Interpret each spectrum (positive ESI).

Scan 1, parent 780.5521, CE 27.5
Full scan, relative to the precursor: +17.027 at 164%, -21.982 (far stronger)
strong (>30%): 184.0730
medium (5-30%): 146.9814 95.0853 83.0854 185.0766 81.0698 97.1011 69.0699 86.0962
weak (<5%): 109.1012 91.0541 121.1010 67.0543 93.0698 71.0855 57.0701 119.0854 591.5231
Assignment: The ion is C42H80NNaO8P+. Likely class: Glycerophospholipids. This ion alone may not settle the call. Estimated probability 0.91. Observed at 994 s.
Fragment ions: 69.0699 C5H9+; 81.0698 C6H9+; 83.0854 C6H11+; 86.0962 C5H12N+; 91.0541 C7H7+; 95.0853 C7H11+; 97.1011 C7H13+; 109.1012 C8H13+; 121.1010 C9H13+; 146.9814 C2H5NaO4P+

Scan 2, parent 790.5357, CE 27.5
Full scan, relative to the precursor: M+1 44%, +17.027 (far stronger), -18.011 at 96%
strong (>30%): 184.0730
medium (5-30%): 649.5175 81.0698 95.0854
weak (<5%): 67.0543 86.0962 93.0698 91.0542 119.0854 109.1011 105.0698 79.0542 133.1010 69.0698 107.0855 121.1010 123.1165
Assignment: The ion is C45H77NO8P+. Likely class: Glycerophospholipids. Estimated probability 1.00. Observed at 995 s.
Fragment ions: 67.0543 C5H7+; 81.0698 C6H9+; 86.0962 C5H12N+; 93.0698 C7H9+; 95.0854 C7H11+; 649.5175 C43H69O4+

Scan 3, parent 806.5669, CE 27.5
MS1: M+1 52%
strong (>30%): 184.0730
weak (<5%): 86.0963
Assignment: [M+H]+ of PC 38:6, C46H80NO8P. Estimated probability 0.96. Observed at 996 s.

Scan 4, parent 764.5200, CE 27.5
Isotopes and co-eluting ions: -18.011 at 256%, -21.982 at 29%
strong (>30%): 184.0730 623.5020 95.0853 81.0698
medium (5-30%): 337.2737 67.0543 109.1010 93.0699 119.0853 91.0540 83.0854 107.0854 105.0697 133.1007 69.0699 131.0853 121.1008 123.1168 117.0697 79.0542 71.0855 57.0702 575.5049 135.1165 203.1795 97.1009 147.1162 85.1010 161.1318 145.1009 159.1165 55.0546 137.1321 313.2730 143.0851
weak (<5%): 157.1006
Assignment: The ion is C43H75NO8P+. Likely class: Glycerophospholipids. Estimated probability 1.00. Observed at 996 s.
Fragment ions: 55.0546 C4H7+; 57.0702 C4H9+; 67.0543 C5H7+; 69.0699 C5H9+; 71.0855 C5H11+; 79.0542 C6H7+; 81.0698 C6H9+; 83.0854 C6H11+; 85.1010 C6H13+; 91.0540 C7H7+; 93.0699 C7H9+; 95.0853 C7H11+; 97.1009 C7H13+; 105.0697 C8H9+; 107.0854 C8H11+; 109.1010 C8H13+; 117.0697 C9H9+; 119.0853 C9H11+; 121.1008 C9H13+; 123.1168 C9H15+; 131.0853 C10H11+; 133.1007 C10H13+; 135.1165 C10H15+; 137.1321 C10H17+; 143.0851 C11H11+; 145.1009 C11H13+; 147.1162 C11H15+; 157.1006 C12H13+; 159.1165 C12H15+; 161.1318 C12H17+; 203.1795 C15H23+; 313.2730 C19H37O3+; 337.2737 C21H37O3+; 623.5020 C41H67O4+

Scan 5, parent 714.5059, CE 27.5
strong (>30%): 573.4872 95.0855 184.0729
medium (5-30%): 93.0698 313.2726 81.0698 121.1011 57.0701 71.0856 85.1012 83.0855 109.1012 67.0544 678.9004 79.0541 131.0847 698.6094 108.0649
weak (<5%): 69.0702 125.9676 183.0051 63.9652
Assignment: The ion is C39H73NO8P+. Likely class: Glycerophospholipids. Estimated probability 0.99. Observed at 997 s.
Fragment ions: 57.0701 C4H9+; 67.0544 C5H7+; 69.0702 C5H9+; 71.0856 C5H11+; 79.0541 C6H7+; 81.0698 C6H9+; 83.0855 C6H11+; 85.1012 C6H13+; 93.0698 C7H9+; 95.0855 C7H11+; 108.0649 C3H10NO3+; 109.1012 C8H13+; 121.1011 C9H13+; 131.0847 C10H11+; 183.0051 C4H8O6P+; 313.2726 C19H37O3+; 573.4872 C37H65O4+

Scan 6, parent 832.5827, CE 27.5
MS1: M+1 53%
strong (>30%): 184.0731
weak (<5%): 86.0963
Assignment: C48H83NO8P+; most likely C48H82NO8P as [M+H]+. No structure assigned. Likely class: Glycerophospholipids. Estimated probability 1.00. Observed at 997 s.
Fragment ions: 86.0963 C5H12N+

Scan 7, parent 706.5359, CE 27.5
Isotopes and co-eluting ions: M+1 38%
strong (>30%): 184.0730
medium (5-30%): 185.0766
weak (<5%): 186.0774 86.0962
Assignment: Level 3: PC 30:0 | C38H76NO8P | [M+H]+. Observed at 997 s.

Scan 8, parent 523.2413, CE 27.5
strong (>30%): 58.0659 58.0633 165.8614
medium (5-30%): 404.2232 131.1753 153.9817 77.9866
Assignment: Unknown. Observed at 998 s.

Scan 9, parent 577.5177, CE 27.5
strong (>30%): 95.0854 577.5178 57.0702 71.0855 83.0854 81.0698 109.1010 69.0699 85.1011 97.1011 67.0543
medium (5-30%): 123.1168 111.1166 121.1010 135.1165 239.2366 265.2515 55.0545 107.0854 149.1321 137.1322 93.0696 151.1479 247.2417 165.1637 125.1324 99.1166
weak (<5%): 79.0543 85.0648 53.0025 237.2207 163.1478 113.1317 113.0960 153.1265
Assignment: Tentative composition C37H69O4+. Observed at 998 s.
Fragment ions: 55.0545 C4H7+; 57.0702 C4H9+; 67.0543 C5H7+; 69.0699 C5H9+; 71.0855 C5H11+; 81.0698 C6H9+; 83.0854 C6H11+; 85.1011 C6H13+; 93.0696 C7H9+; 95.0854 C7H11+; 97.1011 C7H13+; 99.1166 C7H15+; 107.0854 C8H11+; 109.1010 C8H13+; 111.1166 C8H15+; 121.1010 C9H13+; 123.1168 C9H15+; 125.1324 C9H17+; 135.1165 C10H15+; 137.1322 C10H17+; 149.1321 C11H17+; 151.1479 C11H19+; 165.1637 C12H21+; 239.2366 C16H31O+; 247.2417 C18H31+; 265.2515 C18H33O+; 577.5178 precursor

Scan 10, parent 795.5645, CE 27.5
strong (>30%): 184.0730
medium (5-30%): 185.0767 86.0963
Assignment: No annotation. Observed at 999 s.

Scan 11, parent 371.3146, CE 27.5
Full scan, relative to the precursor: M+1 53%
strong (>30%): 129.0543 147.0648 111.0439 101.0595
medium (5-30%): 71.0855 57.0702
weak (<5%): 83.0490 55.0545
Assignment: Level 2: Di(2-ethylhexyl) adipate | C22H42O4 | [M+H]+ | CCCCC(CC)COC(=O)CCCCC(=O)OCC(CC)CCCC. Observed at 999 s.
Fragment ions: 55.0545 C4H7+; 57.0702 C4H9+ from *CCCC; 71.0855 C5H11+; 101.0595 C5H9O2+; 111.0439 C6H7O2+; 129.0543 C6H9O3+; 147.0648 C6H11O4+

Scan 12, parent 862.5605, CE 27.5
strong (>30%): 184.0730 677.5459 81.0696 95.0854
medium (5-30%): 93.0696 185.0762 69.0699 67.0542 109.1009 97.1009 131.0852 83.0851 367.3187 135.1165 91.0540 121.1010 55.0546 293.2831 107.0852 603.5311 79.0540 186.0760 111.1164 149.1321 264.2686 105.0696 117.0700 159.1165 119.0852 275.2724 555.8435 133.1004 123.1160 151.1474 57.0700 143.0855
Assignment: [M+H]+ of PS 42:7, C48H80NO10P (rule-based lipid annotation). Observed at 1000 s.
Fragment ions: 55.0546 C4H7+; 57.0700 C4H9+; 67.0542 C5H7+; 69.0699 C5H9+; 79.0540 C6H7+; 81.0696 C6H9+; 83.0851 C6H11+; 91.0540 C7H7+; 93.0696 C7H9+; 95.0854 C7H11+; 97.1009 C7H13+; 105.0696 C8H9+; 107.0852 C8H11+; 109.1009 C8H13+; 111.1164 C8H15+; 117.0700 C9H9+; 119.0852 C9H11+; 121.1010 C9H13+; 123.1160 C9H15+; 131.0852 C10H11+; 133.1004 C10H13+; 135.1165 C10H15+; 143.0855 C11H11+; 149.1321 C11H17+; 151.1474 C11H19+; 159.1165 C12H15+; 264.2686 C18H34N+; 275.2724 C20H35+; 293.2831 C20H37O+

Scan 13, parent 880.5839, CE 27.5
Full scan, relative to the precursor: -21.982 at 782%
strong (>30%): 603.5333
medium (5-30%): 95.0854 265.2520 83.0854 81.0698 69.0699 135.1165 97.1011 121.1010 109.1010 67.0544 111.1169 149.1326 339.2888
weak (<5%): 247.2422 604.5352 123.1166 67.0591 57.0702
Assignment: C45H87NO13P+; most likely C45H83O13P as [M+NH4]+. No structure assigned. Estimated probability 0.96. Observed at 1001 s.
Fragment ions: 67.0544 C5H7+; 69.0699 C5H9+; 81.0698 C6H9+; 83.0854 C6H11+; 95.0854 C7H11+; 97.1011 C7H13+; 109.1010 C8H13+; 111.1169 C8H15+; 121.1010 C9H13+; 123.1166 C9H15+; 135.1165 C10H15+; 149.1326 C11H17+; 247.2422 C18H31+; 265.2520 C18H33O+; 339.2888 C21H39O3+; 603.5333 C39H71O4+

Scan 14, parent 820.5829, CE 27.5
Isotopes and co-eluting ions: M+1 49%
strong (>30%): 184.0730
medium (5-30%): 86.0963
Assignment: C47H83NO8P+; most likely C47H82NO8P as [M+H]+. No structure assigned. Estimated probability 0.96. Observed at 1002 s.
Fragment ions: 86.0963 C5H12N+

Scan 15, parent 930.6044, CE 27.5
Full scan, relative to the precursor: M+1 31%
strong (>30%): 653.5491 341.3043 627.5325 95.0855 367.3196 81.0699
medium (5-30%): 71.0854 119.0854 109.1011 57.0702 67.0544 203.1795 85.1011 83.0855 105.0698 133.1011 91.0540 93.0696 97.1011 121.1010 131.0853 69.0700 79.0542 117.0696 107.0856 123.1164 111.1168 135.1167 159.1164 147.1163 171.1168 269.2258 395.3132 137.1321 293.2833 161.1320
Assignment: [M+NH4]+ of PI 40:5, C49H85O13P (rule-based lipid annotation). Sum composition; the individual chains are not resolved. Observed at 1003 s.
Fragment ions: 57.0702 C4H9+; 67.0544 C5H7+; 69.0700 C5H9+; 71.0854 C5H11+; 79.0542 C6H7+; 81.0699 C6H9+; 83.0855 C6H11+; 85.1011 C6H13+; 91.0540 C7H7+; 93.0696 C7H9+; 95.0855 C7H11+; 97.1011 C7H13+; 105.0698 C8H9+; 107.0856 C8H11+; 109.1011 C8H13+; 111.1168 C8H15+; 117.0696 C9H9+; 119.0854 C9H11+; 121.1010 C9H13+; 123.1164 C9H15+; 131.0853 C10H11+; 133.1011 C10H13+; 135.1167 C10H15+; 137.1321 C10H17+; 147.1163 C11H15+; 159.1164 C12H15+; 161.1320 C12H17+; 171.1168 C13H15+; 203.1795 C15H23+; 269.2258 C20H29+; 293.2833 C20H37O+; 341.3043 C21H41O3+; 367.3196 C23H43O3+; 627.5325 C41H71O4+

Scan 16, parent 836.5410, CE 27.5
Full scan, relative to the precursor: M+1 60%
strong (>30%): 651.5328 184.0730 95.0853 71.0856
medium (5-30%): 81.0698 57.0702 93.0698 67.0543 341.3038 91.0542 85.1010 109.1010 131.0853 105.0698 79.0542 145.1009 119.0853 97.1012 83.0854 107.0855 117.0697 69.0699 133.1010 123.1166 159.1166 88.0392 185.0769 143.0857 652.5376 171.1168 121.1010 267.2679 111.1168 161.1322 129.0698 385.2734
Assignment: Lipid: PS 40:6 (C46H78NO10P, [M+H]+). Observed at 1004 s.
Fragment ions: 57.0702 C4H9+; 67.0543 C5H7+; 69.0699 C5H9+; 71.0856 C5H11+; 79.0542 C6H7+; 81.0698 C6H9+; 83.0854 C6H11+; 85.1010 C6H13+; 88.0392 C3H6NO2+; 91.0542 C7H7+; 93.0698 C7H9+; 95.0853 C7H11+; 97.1012 C7H13+; 105.0698 C8H9+; 107.0855 C8H11+; 109.1010 C8H13+; 111.1168 C8H15+; 117.0697 C9H9+; 119.0853 C9H11+; 121.1010 C9H13+; 123.1166 C9H15+; 129.0698 C10H9+; 131.0853 C10H11+; 133.1010 C10H13+; 143.0857 C11H11+; 145.1009 C11H13+; 159.1166 C12H15+; 161.1322 C12H17+; 171.1168 C13H15+; 267.2679 C18H35O+; 341.3038 C21H41O3+; 385.2734 C25H37O3+

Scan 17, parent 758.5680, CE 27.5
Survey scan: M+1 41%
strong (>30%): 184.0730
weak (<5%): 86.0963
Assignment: [M+H]+ of PC 34:2, C42H80NO8P. Estimated probability 0.99. Observed at 1004 s.

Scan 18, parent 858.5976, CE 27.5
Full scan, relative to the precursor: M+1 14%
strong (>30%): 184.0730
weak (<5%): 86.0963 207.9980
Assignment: phosphatidylcholine; PC 42:8; C50H84NO8P; [M+H]+. Observed at 1004 s.
Fragment ions: 86.0963 C5H12N+

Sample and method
Acquired on: Thermo Q Exactive Orbitrap
Method: positive mode
Run type: pooled QC
This injection: treatment: Control Diet; genotype: WT; chromatography: Reversed phase; Imtakt Cadenza CD-C18 (150 x 2.1mm, 3um); sample source: Heart
Dataset: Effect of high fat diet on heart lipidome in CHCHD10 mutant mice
